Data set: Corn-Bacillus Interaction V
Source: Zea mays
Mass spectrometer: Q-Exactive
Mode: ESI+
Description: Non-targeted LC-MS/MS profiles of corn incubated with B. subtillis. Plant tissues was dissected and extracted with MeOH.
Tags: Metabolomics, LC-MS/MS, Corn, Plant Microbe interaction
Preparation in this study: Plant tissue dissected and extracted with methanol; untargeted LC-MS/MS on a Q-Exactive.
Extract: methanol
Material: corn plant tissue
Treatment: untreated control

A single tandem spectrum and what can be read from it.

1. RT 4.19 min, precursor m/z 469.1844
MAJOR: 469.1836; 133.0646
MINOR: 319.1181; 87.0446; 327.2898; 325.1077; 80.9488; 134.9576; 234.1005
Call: The ion is C24H30NaO8+. This ion alone may not settle the call. Confidence 0.92.
Peaks: 469.1836 precursor; 325.1077 C19H17O5+; 319.1181 C17H19O6+; 133.0646 C9H9O+; 87.0446 C4H7O2+
